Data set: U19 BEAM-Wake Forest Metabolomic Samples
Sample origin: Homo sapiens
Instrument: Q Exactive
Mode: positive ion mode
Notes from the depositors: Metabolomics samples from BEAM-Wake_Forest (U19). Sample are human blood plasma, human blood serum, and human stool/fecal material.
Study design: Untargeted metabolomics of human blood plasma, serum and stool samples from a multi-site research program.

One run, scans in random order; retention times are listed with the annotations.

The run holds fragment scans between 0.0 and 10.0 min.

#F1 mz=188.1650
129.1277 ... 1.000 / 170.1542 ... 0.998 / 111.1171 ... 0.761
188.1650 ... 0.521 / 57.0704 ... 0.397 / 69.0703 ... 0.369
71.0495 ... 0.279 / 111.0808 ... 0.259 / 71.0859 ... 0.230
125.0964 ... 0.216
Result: Ion C10H22NO2+, likely [M+H]+ of C10H21NO2; structure open. Estimated probability 0.85. Elutes at 2.31 min.
Fragment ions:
- 188.1650 = C10H22NO2+ precursor
- 170.1542 = C10H20NO+ (H2O lost)
- 129.1277 = C8H17O+ (C2H5NO lost)
- 125.0964 = C8H13O+ (C2H9NO lost)
- 111.1171 = C8H15+ (C2H7NO2 lost)
- 111.0808 = C7H11O+ (C3H11NO lost)
- 71.0859 = C5H11+
- 71.0495 = C4H7O+
- 69.0703 = C5H9+
- 57.0704 = C4H9+

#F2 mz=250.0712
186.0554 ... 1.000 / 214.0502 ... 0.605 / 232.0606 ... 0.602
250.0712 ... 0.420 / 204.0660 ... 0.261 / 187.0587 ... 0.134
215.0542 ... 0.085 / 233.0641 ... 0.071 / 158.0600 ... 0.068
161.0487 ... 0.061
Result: Ion C12H12NO5+, likely [M+H]+ of C12H11NO5; structure open. Estimated probability 0.96. Elutes at 0.98 min.
Possible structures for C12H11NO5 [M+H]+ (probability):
- 0.28 2,3-dihydroxy-3-(4-oxo-1H-quinolin-8-yl)propanoic acid, O=C(O)C(O)C(O)c1cccc2c(=O)cc[nH]c12
- 0.72 not listed
Fragment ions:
- 250.0712 = C12H12NO5+ precursor
- 232.0606 = C12H10NO4+ (H2O lost)
- 214.0502 = C12H8NO3+ (2 H2O lost)
- 204.0660 = C11H10NO3+ (CH2O2 lost)
- 186.0554 = C11H8NO2+ (CH2O2 + H2O lost)
- 158.0600 = C10H8NO+ (C2H4O4 lost)

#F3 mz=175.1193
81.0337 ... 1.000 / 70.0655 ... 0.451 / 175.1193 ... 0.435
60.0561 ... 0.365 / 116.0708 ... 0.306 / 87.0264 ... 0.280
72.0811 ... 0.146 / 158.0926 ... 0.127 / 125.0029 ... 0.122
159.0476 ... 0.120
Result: Ion C6H15N4O2+, likely [M+H]+ of C6H14N4O2; structure open. Estimated probability 0.93. Elutes at 0.60 min.
Possible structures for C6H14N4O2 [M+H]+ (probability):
- 0.35 Arginine, NC(N)=NCCCC(N)C(=O)O
- 0.65 not listed
Fragment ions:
- 175.1193 = C6H15N4O2+ precursor
- 158.0926 = C6H12N3O2+ (NH3 lost)
- 116.0708 = C5H10NO2+ (CH5N3 lost)
- 72.0811 = C4H10N+
- 70.0655 = C4H8N+

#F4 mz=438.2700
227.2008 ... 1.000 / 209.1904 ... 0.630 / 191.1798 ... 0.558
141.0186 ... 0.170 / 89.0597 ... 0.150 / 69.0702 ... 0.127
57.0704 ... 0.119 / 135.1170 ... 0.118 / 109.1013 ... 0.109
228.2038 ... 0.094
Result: Ion C20H40NO9+, likely [M+NH4]+ of C20H36O9; structure open. Estimated probability 0.95. Elutes at 4.11 min.
Fragment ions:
- 227.2008 = C14H27O2+
- 209.1904 = C14H25O+
- 191.1798 = C14H23+
- 141.0186 = C6H5O4+
- 135.1170 = C10H15+
- 109.1013 = C8H13+
- 89.0597 = C4H9O2+
- 69.0702 = C5H9+
- 57.0704 = C4H9+

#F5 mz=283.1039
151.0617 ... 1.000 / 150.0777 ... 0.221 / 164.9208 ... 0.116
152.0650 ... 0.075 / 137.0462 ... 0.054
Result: Ion C11H15N4O5+, likely [M+H]+ of C11H14N4O5; structure open. Estimated probability 0.97. Elutes at 0.47 min.
Possible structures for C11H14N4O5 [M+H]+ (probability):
- 0.06 1-Methylinosine, Cn1cnc2c(ncn2C2OC(CO)C(O)C2O)c1=O
- 0.05 6-O-methylinosine, COc1ncnc2c1ncn2C1OC(CO)C(O)C1O
- 0.89 not listed
Fragment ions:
- 151.0617 = C6H7N4O+
- 137.0462 = C5H5N4O+

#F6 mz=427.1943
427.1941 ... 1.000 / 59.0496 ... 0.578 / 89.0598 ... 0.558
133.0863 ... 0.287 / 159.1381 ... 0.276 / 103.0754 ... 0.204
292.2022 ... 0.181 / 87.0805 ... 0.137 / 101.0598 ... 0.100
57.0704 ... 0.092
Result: Ion C19H32NaO9+, likely [M+Na]+ of C19H32O9; structure open. Another ion of the same compound would help confirm this. Estimated probability 0.90. Elutes at 3.85 min.
Fragment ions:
- 427.1941 = C19H32NaO9+ precursor
- 159.1381 = C9H19O2+
- 133.0863 = C6H13O3+
- 103.0754 = C5H11O2+
- 101.0598 = C5H9O2+
- 89.0598 = C4H9O2+
- 87.0805 = C5H11O+
- 59.0496 = C3H7O+
- 57.0704 = C4H9+

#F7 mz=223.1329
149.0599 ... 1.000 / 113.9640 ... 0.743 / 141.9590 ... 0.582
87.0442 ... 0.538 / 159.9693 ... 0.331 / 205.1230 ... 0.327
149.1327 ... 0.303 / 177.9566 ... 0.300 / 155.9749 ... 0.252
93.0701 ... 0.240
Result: Composition C13H19O3+; not identified further. Estimated probability 0.98. Elutes at 3.77 min.
Fragment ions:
- 205.1230 = C13H17O2+ (H2O lost)
- 149.1327 = C11H17+ (C2H2O3 lost)
- 149.0599 = C9H9O2+ (C4H10O lost)
- 93.0701 = C7H9+
- 87.0442 = C4H7O2+

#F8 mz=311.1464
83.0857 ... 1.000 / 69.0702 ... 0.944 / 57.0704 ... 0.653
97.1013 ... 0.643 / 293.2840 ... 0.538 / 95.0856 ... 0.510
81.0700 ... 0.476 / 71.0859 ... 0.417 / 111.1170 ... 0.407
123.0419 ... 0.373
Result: Ion C14H24NaO6+, likely [M+Na]+ of C14H24O6; structure open. Estimated probability 0.92. Elutes at 7.11 min.
Fragment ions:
- 123.0419 = C5H8NaO2+
- 111.1170 = C8H15+
- 97.1013 = C7H13+
- 95.0856 = C7H11+
- 83.0857 = C6H11+
- 81.0700 = C6H9+
- 71.0859 = C5H11+
- 69.0702 = C5H9+
- 57.0704 = C4H9+

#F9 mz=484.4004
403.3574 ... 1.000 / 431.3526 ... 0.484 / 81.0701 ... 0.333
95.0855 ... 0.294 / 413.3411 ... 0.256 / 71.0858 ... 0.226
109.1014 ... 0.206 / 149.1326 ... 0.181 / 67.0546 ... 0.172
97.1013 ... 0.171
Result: Composition C28H54NO5+; not identified further. Estimated probability 0.91. Elutes at 6.34 min.
Fragment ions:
- 431.3526 = C28H47O3+ (2 H2O + NH3 lost)
- 413.3411 = C28H45O2+ (H9NO3 lost)
- 403.3574 = C27H47O2+ (CH7NO3 lost)
- 149.1326 = C11H17+
- 109.1014 = C8H13+
- 97.1013 = C7H13+
- 95.0855 = C7H11+
- 81.0701 = C6H9+
- 71.0858 = C5H11+
- 67.0546 = C5H7+

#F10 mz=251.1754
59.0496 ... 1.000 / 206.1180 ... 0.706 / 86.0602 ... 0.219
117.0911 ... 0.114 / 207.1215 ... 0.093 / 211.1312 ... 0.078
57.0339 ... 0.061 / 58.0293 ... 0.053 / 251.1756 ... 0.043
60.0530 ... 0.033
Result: rivastigmine, CCN(C)C(=O)Oc1cccc(C(C)N(C)C)c1; C14H22N2O2, [M+H]+. No standard was run. Estimated probability 0.97. Elutes at 2.73 min.
Possible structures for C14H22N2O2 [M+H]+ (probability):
- 0.97 rivastigmine, CCN(C)C(=O)Oc1cccc(C(C)N(C)C)c1
- 0.03 not listed
Fragment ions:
- 251.1756 = C14H23N2O2+ precursor
- 206.1180 = C12H16NO2+ (C2H7N lost)
- 117.0911 = C6H13O2+
- 86.0602 = C4H8NO+ (*C(=O)N(C)CC)
- 59.0496 = C3H7O+
- 58.0293 = C2H4NO+
- 57.0339 = C3H5O+

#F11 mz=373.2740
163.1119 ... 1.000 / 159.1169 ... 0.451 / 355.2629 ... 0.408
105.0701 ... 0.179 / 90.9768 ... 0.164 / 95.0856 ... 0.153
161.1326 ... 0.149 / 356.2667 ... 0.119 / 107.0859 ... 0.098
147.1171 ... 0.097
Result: Composition C24H37O3+; not identified further. Class: Steroids and steroid derivatives. Estimated probability 0.99. Elutes at 4.20 min.
Fragment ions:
- 355.2629 = C24H35O2+ (H2O lost)
- 163.1119 = C11H15O+
- 161.1326 = C12H17+
- 159.1169 = C12H15+
- 147.1171 = C11H15+
- 107.0859 = C8H11+
- 105.0701 = C8H9+
- 95.0856 = C7H11+

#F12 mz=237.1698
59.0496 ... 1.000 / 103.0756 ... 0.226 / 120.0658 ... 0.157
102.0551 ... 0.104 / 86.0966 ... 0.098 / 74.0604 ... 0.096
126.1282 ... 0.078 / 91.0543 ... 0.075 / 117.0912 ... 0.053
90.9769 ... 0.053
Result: Ion C11H25O5+, likely [M+H]+ of C11H24O5; structure open. Class: Organooxygen compounds. Estimated probability 0.95. Elutes at 2.42 min.
Possible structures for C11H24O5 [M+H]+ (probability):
- 0.09 COCCOCCCOCCOCCOC (in silico)
- 0.06 1-[1-[2-(2-methoxyethoxy)ethoxy]propan-2-yloxy]propan-2-ol, COCCOCCOCC(C)OCC(C)O
- 0.05 COCCOCCOCC(C)OCCOC (in silico)
- 0.04 2-[2-[2-(2-methoxyethoxy)ethoxy]propoxy]propan-1-ol, COCCOCCOC(C)COC(C)CO
- 0.76 not listed
Fragment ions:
- 117.0912 = C6H13O2+
- 103.0756 = C5H11O2+
- 91.0543 = C7H7+
- 59.0496 = C3H7O+
